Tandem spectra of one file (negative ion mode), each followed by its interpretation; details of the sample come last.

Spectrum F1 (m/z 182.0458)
> 30 % at m/z 123.0322 [C6H5NO2-•] 138.0557 [C7H8NO2- (CO2 lost)].
5–30 % at m/z 133.9897.
≤ 5 % at m/z 52.0133 77.9297 104.8672.
Call: The ion is C8H8NO4-. Estimated probability 1.00. Eluted at 361 s. CE 35.

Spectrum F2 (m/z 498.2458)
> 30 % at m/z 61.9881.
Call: Precursor ion composition C23H35F2N5O3P-; no structure assigned. Eluted at 591 s. CE 35.

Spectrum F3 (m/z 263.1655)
> 30 % at m/z 263.1651 [precursor].
5–30 % at m/z 104.9286 160.0891 [C11H12O-•] 162.1045 [C11H14O-•] 205.1594 [C14H21O- (C2H2O2 lost)] 219.1750 [C15H23O- (CO2 lost)] 235.1698 [C15H23O2- (CO lost)].
≤ 5 % at m/z 95.9324 96.9597 148.9186.
Call: Ion C16H23O3-, likely [M-H]- of C16H24O3; structure open. Estimated probability 0.94. Eluted at 585 s. CE 35.
Chance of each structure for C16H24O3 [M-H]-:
- 2-(3,5-ditert-butyl-4-hydroxyphenyl)acetic acid, CC(C)(C)c1cc(CC(=O)O)cc(C(C)(C)C)c1O 19%
- (3,5-ditert-butylphenyl)methyl hydrogen carbonate, CC(C)(C)c1cc(COC(=O)O)cc(C(C)(C)C)c1 3%
- none of these 78%

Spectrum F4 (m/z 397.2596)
> 30 % at m/z 197.1180 [C11H17O3-] 223.1336 [C13H19O3-] 397.2592 [precursor].
5–30 % at m/z 61.9881 96.9598 102.9334 146.9230 163.0761 [C10H11O2-] 197.0717 211.1340 [C12H19O3-].
Call: The ion is C22H37O6-. Estimated probability 0.93. Eluted at 578 s. CE 35.

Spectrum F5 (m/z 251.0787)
> 30 % at m/z 135.0309 [C5H3N4O-].
5–30 % at m/z 92.0251 [C4H2N3-] 161.0467 [C7H5N4O- (C3H6O3 lost)] 251.0784 [precursor].
Call: The ion is C10H11N4O4-. Class: Purine nucleosides. Estimated probability 1.00. Eluted at 251 s. CE 35.

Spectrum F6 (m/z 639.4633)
> 30 % at m/z 319.2277 [C20H31O3-].
5–30 % at m/z 59.0136 [C2H3O2-] 113.0968 [C7H13O-] 175.1489 [C13H19-] 219.1388 [C14H19O2-] 257.2273 [C19H29-] 277.1808 [C17H25O3-] 301.2173 [C20H29O2-].
≤ 5 % at m/z 167.1074 221.1182 [C13H17O3-].
Call: The ion is C40H63O6-. Estimated probability 1.00. Eluted at 631 s. CE 35.

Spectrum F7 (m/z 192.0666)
> 30 % at m/z 61.9880 91.0550 [C7H7-] 102.9333 192.0664 [precursor].
5–30 % at m/z 79.8699 130.9393 147.0449 [C9H7O2- (CH3NO lost)] 178.2207.
Call: The ion is C10H10NO3-. Estimated probability 0.98. Eluted at 450 s. CE 35.

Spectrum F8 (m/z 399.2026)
> 30 % at m/z 59.0135 [C2H3O2-] 73.0292 [C3H5O2-] 143.0711 [C7H11O3-] 205.1080 [C9H17O5-] 353.1971 [C19H29O6- (CH2O2 lost)].
5–30 % at m/z 71.0136 [C3H3O2-] 85.0292 [C4H5O2-] 101.0241 [C4H5O3-] 104.9285 113.0605 [C6H9O2-].
Call: The ion is C20H31O8-. Estimated probability 0.99. Eluted at 557 s. CE 35.

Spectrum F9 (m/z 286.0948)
> 30 % at m/z 91.0173 [C4HN3-•] 92.0251 [C4H2N3-] 215.0935 [C11H11N4O- (C2HNO2 lost)] 241.0729 [C12H9N4O2- (CH3NO lost)] 258.0994 [C12H12N5O2- (CO lost)].
5–30 % at m/z 119.0123 135.0309 [C5H3N4O-] 149.9075 151.9231 167.9183.
Call: Formula C13H13N5O3 ([M-H]-), rings plus double bonds: 10. No structure assigned. Eluted at 514 s. CE 35.

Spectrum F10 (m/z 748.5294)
> 30 % at m/z 78.9587 [O3P-] 168.0428 [C4H11NO4P-] 303.2327 [C20H31O2-] 329.2484 [C22H33O2-].
5–30 % at m/z 140.0115 [C2H7NO4P-] 196.0378 [C5H11NO5P-] 436.2831 [C21H43NO6P-] 462.2980 [C23H45NO6P-] 688.5475 748.5266 [precursor].
Call: Lipid PE O-38:6 (C43H76NO7P, [M-H]-); chains and positions are not fixed. Estimated probability 0.97. Eluted at 676 s. CE 35.

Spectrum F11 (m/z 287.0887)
> 30 % at m/z 241.0824 [C10H13N2O5- (CH2O2 lost)].
5–30 % at m/z 75.8807 79.0386 113.0925 246.1217.
Call: The ion is C11H15N2O7-. Estimated probability 0.92. Eluted at 276 s. CE 35.

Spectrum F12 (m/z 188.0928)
> 30 % at m/z 116.0714 [C5H10NO2- (C3H4O2 lost)] 188.0926 [precursor].
5–30 % at m/z 100.0765 [C5H10NO- (C3H4O3 lost)] 144.1026 [C7H14NO2- (CO2 lost)] 173.8340.
Call: Ion C8H14NO4-, likely [M-H]- of C8H15NO4; structure open. Class: Carboxylic acids and derivatives. Estimated probability 0.98. Eluted at 405 s. CE 35.
Chance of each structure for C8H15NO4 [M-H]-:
- N-Lactoyl-valine (N-Lac-Val), CC(O)C(=O)NC(C(=O)O)C(C)C 44%
- none of these 56%

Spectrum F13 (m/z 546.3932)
> 30 % at m/z 78.9588 [O3P-] 140.0115 [C2H7NO4P-] 196.0377 [C5H11NO5P-] 546.3927 [precursor].
5–30 % at m/z 149.9805 149.9888 152.9956 [C3H6O5P-] 281.2478 [C18H33O2-] 349.3477 [C24H45O-].
≤ 5 % at m/z 478.2943.
Call: The ion is C29H57NO6P-. Class: Glycerophospholipids. Estimated probability 0.99. Eluted at 664 s. CE 35.

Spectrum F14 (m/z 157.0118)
> 30 % at m/z 89.0241 [C3H5O3- (CHNaO2 lost)].
5–30 % at m/z 56.0570 68.9140 87.0024 96.8597 96.9596.
Call: The ion is C4H6NaO5-. Another ion of the same compound would help confirm this. Estimated probability 0.90. Eluted at 374 s. CE 35.

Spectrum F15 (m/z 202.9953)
> 30 % at m/z 63.9444 64.9522 [HS2-].
5–30 % at m/z 57.9754 [CNS-] 71.9911 [C2H2NS-] 98.0067 [C4H4NS-] 131.9943 [C4H6NS2- (C2HNO2 lost)] 170.9994.
≤ 5 % at m/z 79.9571 132.0815.
Call: Level 4: C6H8N2O2S2 | [M-H]-. Eluted at 445 s. CE 35.

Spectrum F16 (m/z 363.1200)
> 30 % at m/z 136.0764 [C8H10NO-] 138.0556 [C7H8NO2-] 257.1291 [C15H17N2O2-].
5–30 % at m/z 51.0222 61.9996 109.0122 138.9672 147.0507 227.0823 [C13H11N2O2-] 242.1059 [C14H14N2O2-•].
Call: Tentative composition C17H19N2O7-. Estimated probability 0.57. Eluted at 427 s. CE 35.

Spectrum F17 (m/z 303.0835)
> 30 % at m/z 101.9408 125.0352 [C5H5N2O2-] 145.9305 257.0778 [C10H13N2O6- (CH2O2 lost)].
5–30 % at m/z 102.9485 124.0401 [C6H6NO2-] 167.0459 [C7H7N2O3-] 208.0168 222.7435 233.2151.
Call: The ion is C11H15N2O8-. Estimated probability 1.00. Eluted at 253 s. CE 35.

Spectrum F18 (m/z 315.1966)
> 30 % at m/z 271.2067 [C19H27O- (CO2 lost)].
5–30 % at m/z 83.0499 [C5H7O-] 91.0320 198.8412 224.0438 284.2679 284.9877.
Call: Ion C20H27O3-, likely [M-H]- of C20H28O3; structure open. Estimated probability 0.95. Eluted at 580 s. CE 35.
Chance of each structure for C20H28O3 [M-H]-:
- 5,6-epoxyretinoate, CC(C=CC12OC1(C)CCCC2(C)C)=CC=CC(C)=CC(=O)O 31%
- hydroxyretinoate, CC(C=CC1=C(C)C(O)CCC1(C)C)=CC=CC(C)=CC(=O)O 6%
- none of these 63%

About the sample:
Species: Homo sapiens
Mass spectrometer: Thermo Fusion Tribrid Orbitrap
Material: colon biopsy
Clinical group: ulcerative colitis
Treatment: before FMT-AID
This injection: sample source: Biopsy; factor: Pre-FMT; chromatography: Reversed phase; ACQUITY UPLC CSH C18 (100 x 1 mm, 1.7 um)
Data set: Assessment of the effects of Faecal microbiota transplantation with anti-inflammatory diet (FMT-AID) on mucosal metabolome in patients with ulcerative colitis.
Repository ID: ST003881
